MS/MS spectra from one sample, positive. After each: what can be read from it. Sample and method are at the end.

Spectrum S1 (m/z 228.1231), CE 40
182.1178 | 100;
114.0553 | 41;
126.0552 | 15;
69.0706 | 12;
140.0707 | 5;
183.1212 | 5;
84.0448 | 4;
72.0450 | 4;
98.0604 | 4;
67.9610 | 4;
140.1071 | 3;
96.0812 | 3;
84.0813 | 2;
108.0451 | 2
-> Likely formula C11H17NO4 ([M+H]+, ion C11H18NO4+). Likely class: Carboxylic acids and derivatives. (p = 0.98). Elutes at 3.7 min.
Peaks:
  69.0706 = C5H9+
  84.0448 = C4H6NO+
  114.0553 = C5H8NO2+
  126.0552 = C6H8NO2+
  140.0707 = C7H10NO2+ (C4H8O2 lost)
  182.1178 = C10H16NO2+ (CH2O2 lost)
Candidates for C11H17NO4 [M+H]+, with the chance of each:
  2-(2,6-dioxopiperidin-1-yl)-4-methylpentanoic acid, CC(C)CC(C(=O)O)N1C(=O)CCCC1=O (0.15)
  2-(2,6-dioxopiperidin-1-yl)-3-methylpentanoic acid, CCC(C)C(C(=O)O)N1C(=O)CCCC1=O (0.14)
  2-(2,6-dioxopiperidin-1-yl)hexanoic acid, CCCCC(C(=O)O)N1C(=O)CCCC1=O (0.08)
  something else (0.63)

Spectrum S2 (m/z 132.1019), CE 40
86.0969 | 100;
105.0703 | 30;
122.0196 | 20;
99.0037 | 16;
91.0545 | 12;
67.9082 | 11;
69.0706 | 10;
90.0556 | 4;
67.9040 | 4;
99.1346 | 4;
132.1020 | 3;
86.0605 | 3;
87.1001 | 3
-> Likely formula C6H13NO2 ([M+H]+, ion C6H14NO2+). (p = 0.98). Elutes at 3.7 min.
Peaks:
  69.0706 = C5H9+ (CH5NO2 lost)
  86.0969 = C5H12N+ (CH2O2 lost)
  90.0556 = C3H8NO2+ (C3H6 lost)
  132.1020 = C6H14NO2+ (precursor)
Candidates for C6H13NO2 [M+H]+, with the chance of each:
  Leucine, CC(C)CC(N)C(=O)O (0.15)
  Isoleucine, CCC(C)C(N)C(=O)O (0.04)
  Norleucine, CCCCC(N)C(=O)O (0.04)
  something else (0.77)

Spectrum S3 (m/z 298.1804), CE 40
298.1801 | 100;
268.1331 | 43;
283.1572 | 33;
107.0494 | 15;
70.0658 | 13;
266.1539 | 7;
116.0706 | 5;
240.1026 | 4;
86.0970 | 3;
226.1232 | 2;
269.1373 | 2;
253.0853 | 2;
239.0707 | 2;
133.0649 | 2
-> The ion is C19H24NO2+. (p = 0.95). Elutes at 3.7 min.
Peaks:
  70.0658 = C4H8N+
  86.0970 = C5H12N+
  107.0494 = C7H7O+
  116.0706 = C5H10NO2+
  133.0649 = C9H9O+
  226.1232 = C15H16NO+ (C4H8O lost)
  240.1026 = C15H14NO2+ (C4H10 lost)
  266.1539 = C18H20NO+ (CH4O lost)
  268.1331 = C17H18NO2+ (C2H6 lost)
  283.1572 = C18H21NO2+•
  298.1801 = C19H24NO2+ (precursor)

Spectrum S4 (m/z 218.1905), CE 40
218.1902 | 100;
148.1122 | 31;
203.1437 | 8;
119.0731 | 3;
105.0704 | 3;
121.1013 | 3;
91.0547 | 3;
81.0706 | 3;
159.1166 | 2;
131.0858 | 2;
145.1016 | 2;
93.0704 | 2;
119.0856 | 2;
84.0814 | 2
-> The ion is C15H24N+. (p = 0.97). Elutes at 3.7 min.
Peaks:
  81.0706 = C6H9+
  84.0814 = C5H10N+
  91.0547 = C7H7+
  93.0704 = C7H9+
  105.0704 = C8H9+
  119.0731 = C8H9N+•
  119.0856 = C9H11+ (C6H13N lost)
  121.1013 = C9H13+ (C6H11N lost)
  131.0858 = C10H11+ (C5H13N lost)
  145.1016 = C11H13+ (C4H11N lost)
  148.1122 = C10H14N+ (C5H10 lost)
  159.1166 = C12H15+ (C3H9N lost)
  218.1902 = C15H24N+ (precursor)

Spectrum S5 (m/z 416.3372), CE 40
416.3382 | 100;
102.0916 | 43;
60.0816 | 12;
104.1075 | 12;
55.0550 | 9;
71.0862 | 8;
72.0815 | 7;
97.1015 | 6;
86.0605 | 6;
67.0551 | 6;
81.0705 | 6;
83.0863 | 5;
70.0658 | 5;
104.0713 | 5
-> Ion formula probably C23H46NO5+. (p = 0.85). Elutes at 3.7 min.
Peaks:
  55.0550 = C4H7+
  60.0816 = C3H10N+
  67.0551 = C5H7+
  70.0658 = C4H8N+
  71.0862 = C5H11+
  72.0815 = C4H10N+
  81.0705 = C6H9+
  83.0863 = C6H11+
  86.0605 = C4H8NO+
  97.1015 = C7H13+
  102.0916 = C5H12NO+
  104.0713 = C4H10NO2+
  104.1075 = C5H14NO+
  416.3382 = C23H46NO5+ (precursor)

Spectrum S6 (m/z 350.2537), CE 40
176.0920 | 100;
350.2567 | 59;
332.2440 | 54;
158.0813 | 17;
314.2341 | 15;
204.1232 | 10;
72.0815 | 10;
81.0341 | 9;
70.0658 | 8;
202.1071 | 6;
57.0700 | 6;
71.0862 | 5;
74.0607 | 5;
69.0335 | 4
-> Likely formula C17H35NO6 ([M+H]+, ion C17H36NO6+). (p = 0.78). Elutes at 3.7 min.
Peaks:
  57.0700 = C4H9+
  69.0335 = C4H5O+
  70.0658 = C4H8N+
  71.0862 = C5H11+
  72.0815 = C4H10N+
  74.0607 = C3H8NO+
  81.0341 = C5H5O+
  158.0813 = C7H12NO3+
  176.0920 = C7H14NO4+
  204.1232 = C9H18NO4+
  314.2341 = C17H32NO4+ (2 H2O lost)
  332.2440 = C17H34NO5+ (H2O lost)
  350.2567 = C17H36NO6+ (precursor)
Candidates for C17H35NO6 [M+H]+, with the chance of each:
  CCCCCCCCOCCCN1C(O)C(O)C(O)C(O)C1CO (in silico) (0.10)
  something else (0.90)

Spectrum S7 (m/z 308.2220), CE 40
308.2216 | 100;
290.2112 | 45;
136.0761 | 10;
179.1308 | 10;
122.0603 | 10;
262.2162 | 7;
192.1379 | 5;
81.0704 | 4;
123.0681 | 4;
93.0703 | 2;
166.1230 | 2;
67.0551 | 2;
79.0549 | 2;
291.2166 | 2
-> Likely formula C18H29NO3 ([M+H]+, ion C18H30NO3+). Likely class: Pyridines and derivatives. (p = 0.95). Elutes at 3.7 min.
Peaks:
  67.0551 = C5H7+
  79.0549 = C6H7+
  81.0704 = C6H9+
  93.0703 = C7H9+
  122.0603 = C7H8NO+
  136.0761 = C8H10NO+
  166.1230 = C10H16NO+
  179.1308 = C11H17NO+•
  290.2112 = C18H28NO2+ (H2O lost)
  308.2216 = C18H30NO3+ (precursor)
Candidates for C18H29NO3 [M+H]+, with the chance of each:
  1-hydroxy-12-(5-hydroxy-6-methylpyridin-2-yl)dodecan-6-one, Cc1nc(CCCCCCC(=O)CCCCCO)ccc1O (0.07)
  CCCCCc1nc(CCCCCCCC(=O)O)ccc1O (in silico) (0.06)
  something else (0.87)

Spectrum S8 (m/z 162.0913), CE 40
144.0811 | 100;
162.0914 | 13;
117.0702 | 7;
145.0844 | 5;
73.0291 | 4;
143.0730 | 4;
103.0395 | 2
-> Likely formula C10H11NO ([M+H]+, ion C10H12NO+). Likely class: Indoles and derivatives. (p = 0.98). Elutes at 3.7 min.
Peaks:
  117.0702 = C9H9+ (CH3NO lost)
  144.0811 = C10H10N+ (H2O lost)
  162.0914 = C10H12NO+ (precursor)
Candidates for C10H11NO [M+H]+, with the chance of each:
  Indole-3-ethanol, OCCc1c[nH]c2ccccc12 (0.32)
  2-(2H-isoindol-5-yl)ethanol, OCCc1ccc2c[nH]cc2c1 (0.03)
  something else (0.65)

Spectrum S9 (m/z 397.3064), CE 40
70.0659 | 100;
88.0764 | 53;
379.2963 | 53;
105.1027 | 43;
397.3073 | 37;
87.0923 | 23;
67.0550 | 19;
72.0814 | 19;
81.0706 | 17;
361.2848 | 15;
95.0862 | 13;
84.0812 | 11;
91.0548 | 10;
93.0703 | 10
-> The ion is C22H41N2O4+. May be an in-source fragment. (p = 0.95). Elutes at 3.8 min.
Peaks:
  67.0550 = C5H7+
  70.0659 = C4H8N+
  72.0814 = C4H10N+
  81.0706 = C6H9+
  84.0812 = C5H10N+
  87.0923 = C4H11N2+
  88.0764 = C4H10NO+
  91.0548 = C7H7+
  93.0703 = C7H9+
  95.0862 = C7H11+
  105.1027 = C4H13N2O+
  361.2848 = C22H37N2O2+ (2 H2O lost)
  379.2963 = C22H39N2O3+ (H2O lost)
  397.3073 = C22H41N2O4+ (precursor)

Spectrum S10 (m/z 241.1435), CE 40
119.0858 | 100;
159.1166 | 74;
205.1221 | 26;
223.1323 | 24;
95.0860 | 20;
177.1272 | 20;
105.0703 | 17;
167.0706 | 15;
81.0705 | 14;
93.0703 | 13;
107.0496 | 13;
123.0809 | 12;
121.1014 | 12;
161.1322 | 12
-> Likely formula C13H20O4 ([M+H]+, ion C13H21O4+). (p = 0.90). Elutes at 3.8 min.
Peaks:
  81.0705 = C6H9+
  93.0703 = C7H9+
  95.0860 = C7H11+
  105.0703 = C8H9+
  107.0496 = C7H7O+
  119.0858 = C9H11+
  121.1014 = C9H13+
  123.0809 = C8H11O+
  159.1166 = C12H15+ (CH6O4 lost)
  161.1322 = C12H17+ (CH4O4 lost)
  167.0706 = C9H11O3+ (C4H10O lost)
  177.1272 = C12H17O+ (CH2O2 + H2O lost)
  205.1221 = C13H17O2+ (2 H2O lost)

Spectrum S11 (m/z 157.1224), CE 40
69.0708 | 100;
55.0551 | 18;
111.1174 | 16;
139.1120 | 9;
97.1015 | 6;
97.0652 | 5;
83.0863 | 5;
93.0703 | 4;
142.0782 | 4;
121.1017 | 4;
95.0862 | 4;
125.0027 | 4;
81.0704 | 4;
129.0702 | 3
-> Likely formula C9H16O2 ([M+H]+, ion C9H17O2+). (p = 0.98). Elutes at 3.8 min.
Peaks:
  55.0551 = C4H7+
  69.0708 = C5H9+ (C4H8O2 lost)
  83.0863 = C6H11+ (C3H6O2 lost)
  93.0703 = C7H9+ (C2H8O2 lost)
  97.0652 = C6H9O+ (C3H8O lost)
  97.1015 = C7H13+ (C2H4O2 lost)
  111.1174 = C8H15+ (CH2O2 lost)
  139.1120 = C9H15O+ (H2O lost)
Candidates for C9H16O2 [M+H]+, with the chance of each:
  Delta-nonalactone, CCCCC1CCCC(=O)O1 (0.05)
  5-butan-2-yl-3-methyloxolan-2-one, CCC(C)C1CC(C)C(=O)O1 (0.04)
  3-methyl-6-propyloxan-2-one, CCCC1CCC(C)C(=O)O1 (0.04)
  7-ethyl-3-methyloxepan-2-one, CCC1CCCC(C)C(=O)O1 (0.04)
  something else (0.83)

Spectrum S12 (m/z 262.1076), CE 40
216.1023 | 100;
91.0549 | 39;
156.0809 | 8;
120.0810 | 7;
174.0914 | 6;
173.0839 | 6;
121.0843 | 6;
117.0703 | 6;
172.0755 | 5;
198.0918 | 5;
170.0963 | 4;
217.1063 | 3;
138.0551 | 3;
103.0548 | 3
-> Likely formula C14H15NO4 ([M+H]+, ion C14H16NO4+). (p = 0.80). Elutes at 3.8 min.
Peaks:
  91.0549 = C7H7+
  117.0703 = C9H9+
  120.0810 = C8H10N+
  156.0809 = C11H10N+
  170.0963 = C12H12N+ (C2H4O4 lost)
  172.0755 = C11H10NO+ (C3H6O3 lost)
  174.0914 = C11H12NO+ (C3H4O3 lost)
  198.0918 = C13H12NO+ (CH2O2 + H2O lost)
  216.1023 = C13H14NO2+ (CH2O2 lost)
Candidates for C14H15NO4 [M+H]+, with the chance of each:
  CC(=O)C=CC(=O)NC(Cc1ccccc1)C(=O)O (in silico) (0.14)
  something else (0.86)

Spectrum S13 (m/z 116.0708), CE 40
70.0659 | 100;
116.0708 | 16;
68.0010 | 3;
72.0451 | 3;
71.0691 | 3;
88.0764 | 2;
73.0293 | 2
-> Best structure, with high confidence: Proline, O=C(O)C1CCCN1 (C5H9NO2, [M+H]+). Likely class: Carboxylic acids and derivatives. (p = 0.91). Elutes at 3.8 min.
Peaks:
  70.0659 = C4H8N+ pyrrolinium (proline/pyrrolidine immonium)
  116.0708 = C5H10NO2+ (precursor)
Candidates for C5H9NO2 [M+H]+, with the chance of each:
  Proline, O=C(O)C1CCCN1 (0.91)
  something else (0.09)

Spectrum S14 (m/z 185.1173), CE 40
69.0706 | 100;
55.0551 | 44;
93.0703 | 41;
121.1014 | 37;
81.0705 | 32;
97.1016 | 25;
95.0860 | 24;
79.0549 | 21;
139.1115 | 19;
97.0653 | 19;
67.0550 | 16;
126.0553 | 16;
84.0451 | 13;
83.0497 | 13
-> The ion is C10H17O3+. (p = 1.00). Elutes at 3.8 min.
Peaks:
  55.0551 = C4H7+
  67.0550 = C5H7+
  69.0706 = C5H9+
  79.0549 = C6H7+
  81.0705 = C6H9+
  83.0497 = C5H7O+
  93.0703 = C7H9+ (C3H8O3 lost)
  95.0860 = C7H11+ (C3H6O3 lost)
  97.0653 = C6H9O+ (C4H8O2 lost)
  97.1016 = C7H13+ (C3H4O3 lost)
  121.1014 = C9H13+ (CH2O2 + H2O lost)
  139.1115 = C9H15O+ (CH2O2 lost)

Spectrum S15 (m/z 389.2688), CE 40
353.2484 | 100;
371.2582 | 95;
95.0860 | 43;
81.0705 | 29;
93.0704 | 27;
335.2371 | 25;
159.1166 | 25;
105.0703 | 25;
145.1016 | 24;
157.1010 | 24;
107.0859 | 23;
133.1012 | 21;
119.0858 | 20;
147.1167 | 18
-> The ion is C24H37O4+. Likely class: Steroids and steroid derivatives. (p = 1.00). Elutes at 3.9 min.
Peaks:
  81.0705 = C6H9+
  93.0704 = C7H9+
  95.0860 = C7H11+
  105.0703 = C8H9+
  107.0859 = C8H11+
  119.0858 = C9H11+
  133.1012 = C10H13+
  145.1016 = C11H13+
  147.1167 = C11H15+
  157.1010 = C12H13+
  159.1166 = C12H15+
  335.2371 = C24H31O+ (3 H2O lost)
  353.2484 = C24H33O2+ (2 H2O lost)
  371.2582 = C24H35O3+ (H2O lost)

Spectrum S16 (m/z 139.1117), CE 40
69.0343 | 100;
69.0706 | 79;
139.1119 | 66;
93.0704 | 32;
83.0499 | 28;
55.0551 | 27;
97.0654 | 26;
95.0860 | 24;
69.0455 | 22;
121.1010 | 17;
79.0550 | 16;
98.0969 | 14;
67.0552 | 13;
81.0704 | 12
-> The ion is C9H15O+. May be an in-source fragment. (p = 1.00). Elutes at 3.9 min.
Peaks:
  55.0551 = C4H7+ (C5H8O lost)
  67.0552 = C5H7+ (C4H8O lost)
  69.0343 = C4H5O+ (C5H10 lost)
  69.0706 = C5H9+ (C4H6O lost)
  79.0550 = C6H7+ (C3H8O lost)
  81.0704 = C6H9+ (C3H6O lost)
  83.0499 = C5H7O+ (C4H8 lost)
  93.0704 = C7H9+ (C2H6O lost)
  95.0860 = C7H11+ (C2H4O lost)
  97.0654 = C6H9O+ (C3H6 lost)
  121.1010 = C9H13+ (H2O lost)
  139.1119 = C9H15O+ (precursor)

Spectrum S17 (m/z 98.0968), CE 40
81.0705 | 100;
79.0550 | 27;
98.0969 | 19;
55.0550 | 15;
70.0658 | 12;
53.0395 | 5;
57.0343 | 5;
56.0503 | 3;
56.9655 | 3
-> The ion is C6H12N+. (p = 0.99). Elutes at 3.9 min.
Peaks:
  53.0395 = C4H5+ (C2H7N lost)
  55.0550 = C4H7+ (C2H5N lost)
  70.0658 = C4H8N+ (C2H4 lost)
  81.0705 = C6H9+ (NH3 lost)
  98.0969 = C6H12N+ (precursor)

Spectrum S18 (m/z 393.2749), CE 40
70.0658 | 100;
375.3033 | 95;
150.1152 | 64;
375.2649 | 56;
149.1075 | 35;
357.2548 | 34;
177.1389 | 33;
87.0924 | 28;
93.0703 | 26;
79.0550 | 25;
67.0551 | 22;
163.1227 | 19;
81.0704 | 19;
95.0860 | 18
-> The ion is C22H37N2O4+. (p = 0.99). Elutes at 3.9 min.
Peaks:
  67.0551 = C5H7+
  70.0658 = C4H8N+
  79.0550 = C6H7+
  81.0704 = C6H9+
  87.0924 = C4H11N2+
  93.0703 = C7H9+
  95.0860 = C7H11+
  149.1075 = C9H13N2+
  150.1152 = C9H14N2+•
  163.1227 = C10H15N2+
  177.1389 = C11H17N2+
  357.2548 = C22H33N2O2+ (2 H2O lost)
  375.2649 = C22H35N2O3+ (H2O lost)

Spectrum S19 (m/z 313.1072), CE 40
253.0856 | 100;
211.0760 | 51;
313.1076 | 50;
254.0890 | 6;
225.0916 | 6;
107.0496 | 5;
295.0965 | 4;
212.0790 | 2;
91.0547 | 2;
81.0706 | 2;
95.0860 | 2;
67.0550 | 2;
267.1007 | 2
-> Level 3: related to the [M+H]+ ion of Combretastatin D4, O=C1CCc2ccc(O)c(c2)Oc2ccc(cc2)CCCO1, with +O -H2 (+13.9793 Da). Likely C18H16O5, observed as [M+H]+. Treat the relationship as a lead only. Elutes at 3.9 min.
Peaks:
  81.0706 = C6H9+
  91.0547 = C7H7+
  95.0860 = C7H11+
  107.0496 = C7H7O+
  211.0760 = C14H11O2+
  225.0916 = C15H13O2+ (C3H4O3 lost)
  253.0856 = C16H13O3+ (C2H4O2 lost)
  295.0965 = C18H15O4+ (H2O lost)
  313.1076 = C18H17O5+ (precursor)

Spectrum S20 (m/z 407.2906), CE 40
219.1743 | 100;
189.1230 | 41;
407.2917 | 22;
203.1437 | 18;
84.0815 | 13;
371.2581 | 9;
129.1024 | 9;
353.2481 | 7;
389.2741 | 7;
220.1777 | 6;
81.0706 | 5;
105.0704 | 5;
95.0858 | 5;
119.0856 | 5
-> Likely formula C23H38N2O4 ([M+H]+, ion C23H39N2O4+). (p = 0.96). Elutes at 3.9 min.
Peaks:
  81.0706 = C6H9+
  84.0815 = C5H10N+
  95.0858 = C7H11+
  105.0704 = C8H9+
  119.0856 = C9H11+
  129.1024 = C6H13N2O+
  203.1437 = C14H19O+
  219.1743 = C15H23O+
  407.2917 = C23H39N2O4+ (precursor)

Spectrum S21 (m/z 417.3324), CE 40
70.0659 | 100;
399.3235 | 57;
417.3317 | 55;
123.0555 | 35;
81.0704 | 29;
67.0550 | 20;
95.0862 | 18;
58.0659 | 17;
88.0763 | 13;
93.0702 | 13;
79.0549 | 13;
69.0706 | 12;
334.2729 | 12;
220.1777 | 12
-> Ion formula probably C22H45N2O5+. Another ion of the same compound would help confirm this. (p = 0.82). Elutes at 4.0 min.
Peaks:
  58.0659 = C3H8N+
  67.0550 = C5H7+
  69.0706 = C5H9+
  70.0659 = C4H8N+
  79.0549 = C6H7+
  81.0704 = C6H9+
  88.0763 = C4H10NO+
  93.0702 = C7H9+
  95.0862 = C7H11+
  123.0555 = C6H7N2O+
  399.3235 = C22H43N2O4+ (H2O lost)
  417.3317 = C22H45N2O5+ (precursor)

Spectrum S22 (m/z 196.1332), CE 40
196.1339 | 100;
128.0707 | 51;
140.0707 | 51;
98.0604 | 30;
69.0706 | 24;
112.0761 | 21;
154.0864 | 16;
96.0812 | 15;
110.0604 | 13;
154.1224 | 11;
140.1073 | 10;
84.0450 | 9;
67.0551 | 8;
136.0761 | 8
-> The ion is C11H18NO2+. (p = 0.98). Elutes at 4.0 min.
Peaks:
  67.0551 = C5H7+
  69.0706 = C5H9+
  84.0450 = C4H6NO+
  96.0812 = C6H10N+
  98.0604 = C5H8NO+ (C6H10O lost)
  110.0604 = C6H8NO+ (C5H10O lost)
  112.0761 = C6H10NO+ (C5H8O lost)
  128.0707 = C6H10NO2+ (C5H8 lost)
  136.0761 = C8H10NO+ (C3H8O lost)
  140.0707 = C7H10NO2+ (C4H8 lost)
  140.1073 = C8H14NO+ (C3H4O lost)
  154.0864 = C8H12NO2+ (C3H6 lost)
  154.1224 = C9H16NO+ (C2H2O lost)
  196.1339 = C11H18NO2+ (precursor)

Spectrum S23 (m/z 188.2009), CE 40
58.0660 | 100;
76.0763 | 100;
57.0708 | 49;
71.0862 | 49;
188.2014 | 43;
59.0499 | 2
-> Likely formula C11H25NO ([M+H]+, ion C11H26NO+). Likely class: Organonitrogen compounds. (p = 1.00). Elutes at 4.0 min.
Peaks:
  57.0708 = C4H9+
  58.0660 = C3H8N+
  71.0862 = C5H11+
  76.0763 = C3H10NO+
  188.2014 = C11H26NO+ (precursor)

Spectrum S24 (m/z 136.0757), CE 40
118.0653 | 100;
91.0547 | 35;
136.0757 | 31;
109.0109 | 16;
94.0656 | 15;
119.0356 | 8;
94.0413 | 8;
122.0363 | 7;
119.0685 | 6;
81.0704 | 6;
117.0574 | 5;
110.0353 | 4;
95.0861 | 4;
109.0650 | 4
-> The ion is C8H10NO+. (p = 1.00). Elutes at 4.0 min.
Peaks:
  81.0704 = C6H9+ (C2HNO lost)
  91.0547 = C7H7+ (CH3NO lost)
  94.0656 = C6H8N+ (C2H2O lost)
  118.0653 = C8H8N+ (H2O lost)
  136.0757 = C8H10NO+ (precursor)

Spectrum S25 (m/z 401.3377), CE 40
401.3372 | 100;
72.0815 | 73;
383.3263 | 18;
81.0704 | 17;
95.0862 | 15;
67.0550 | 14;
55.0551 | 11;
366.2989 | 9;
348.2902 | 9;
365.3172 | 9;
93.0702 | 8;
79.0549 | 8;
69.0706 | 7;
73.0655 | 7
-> Likely formula C22H44N2O4 ([M+H]+, ion C22H45N2O4+). (p = 0.94). Elutes at 4.0 min.
Peaks:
  55.0551 = C4H7+
  67.0550 = C5H7+
  69.0706 = C5H9+
  72.0815 = C4H10N+
  73.0655 = C4H9O+
  79.0549 = C6H7+
  81.0704 = C6H9+
  93.0702 = C7H9+
  95.0862 = C7H11+
  348.2902 = C22H38NO2+ (2 H2O + NH3 lost)
  365.3172 = C22H41N2O2+ (2 H2O lost)
  401.3372 = C22H45N2O4+ (precursor)

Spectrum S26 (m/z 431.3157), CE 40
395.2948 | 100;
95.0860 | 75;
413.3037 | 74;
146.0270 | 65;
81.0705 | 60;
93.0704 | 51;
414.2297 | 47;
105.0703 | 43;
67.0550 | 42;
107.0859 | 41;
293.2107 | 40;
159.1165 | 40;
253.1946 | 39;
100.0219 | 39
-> The ion is C27H43O4+. (p = 1.00). Elutes at 4.0 min.
Peaks:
  67.0550 = C5H7+
  81.0705 = C6H9+
  93.0704 = C7H9+
  95.0860 = C7H11+
  105.0703 = C8H9+
  107.0859 = C8H11+
  159.1165 = C12H15+
  395.2948 = C27H39O2+ (2 H2O lost)

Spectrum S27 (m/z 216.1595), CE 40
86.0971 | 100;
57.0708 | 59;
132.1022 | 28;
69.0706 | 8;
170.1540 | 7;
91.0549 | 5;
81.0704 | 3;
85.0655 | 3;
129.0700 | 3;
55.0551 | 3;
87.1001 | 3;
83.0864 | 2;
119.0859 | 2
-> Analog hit: a known compound | CCCCC(=O)NC(CCC)C(=O)O | [M+H]+ | delta +14.0157 | +CH2. That gives C11H21NO3 ([M+H]+). Suggests one more CH2 (methylated form or homolog). The scaffold is a hypothesis. Elutes at 4.0 min.
Peaks:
  55.0551 = C4H7+
  57.0708 = C4H9+
  69.0706 = C5H9+
  81.0704 = C6H9+
  83.0864 = C6H11+
  85.0655 = C5H9O+
  86.0971 = C5H12N+
  91.0549 = C7H7+
  119.0859 = C9H11+ (C2H11NO3 lost)
  132.1022 = C6H14NO2+ (C5H8O lost)
  170.1540 = C10H20NO+ (CH2O2 lost)

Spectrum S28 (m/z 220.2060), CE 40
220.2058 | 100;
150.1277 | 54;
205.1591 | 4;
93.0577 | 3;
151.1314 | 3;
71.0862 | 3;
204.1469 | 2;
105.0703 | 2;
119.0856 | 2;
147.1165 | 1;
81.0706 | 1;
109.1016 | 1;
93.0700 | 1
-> The ion is C15H26N+. (p = 0.99). Elutes at 4.1 min.
Peaks:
  71.0862 = C5H11+
  150.1277 = C10H16N+ (C5H10 lost)
  220.2058 = C15H26N+ (precursor)

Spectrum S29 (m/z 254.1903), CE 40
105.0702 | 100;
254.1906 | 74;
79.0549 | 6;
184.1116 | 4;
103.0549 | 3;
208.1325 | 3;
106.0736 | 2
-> The ion is C18H24N+. (p = 0.99). Elutes at 4.1 min.
Peaks:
  79.0549 = C6H7+
  105.0702 = C8H9+
  254.1906 = C18H24N+ (precursor)

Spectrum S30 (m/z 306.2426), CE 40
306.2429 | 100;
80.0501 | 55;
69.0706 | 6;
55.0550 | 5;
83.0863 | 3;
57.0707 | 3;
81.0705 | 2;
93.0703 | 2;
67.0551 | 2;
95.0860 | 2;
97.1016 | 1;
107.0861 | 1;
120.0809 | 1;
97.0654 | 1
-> The ion is C19H32NO2+. (p = 1.00). Elutes at 4.1 min.
Peaks:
  55.0550 = C4H7+
  57.0707 = C4H9+
  69.0706 = C5H9+
  80.0501 = C5H6N+
  81.0705 = C6H9+
  83.0863 = C6H11+
  93.0703 = C7H9+
  306.2429 = C19H32NO2+ (precursor)

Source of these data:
Source: Mus musculus
Mass spectrometer: ABI Sciex 5600 TripleTOF
Study design: Ovariectomized mice were given irisin or saline, with sham-operated mice as controls, to test effects on bone repair and gut protection. Fecal metabolomics was run on mice.
Preparation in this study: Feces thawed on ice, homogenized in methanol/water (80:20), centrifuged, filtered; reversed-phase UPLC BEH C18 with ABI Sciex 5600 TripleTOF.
Treatment: ovariectomy plus saline injection
Material: Feces
Run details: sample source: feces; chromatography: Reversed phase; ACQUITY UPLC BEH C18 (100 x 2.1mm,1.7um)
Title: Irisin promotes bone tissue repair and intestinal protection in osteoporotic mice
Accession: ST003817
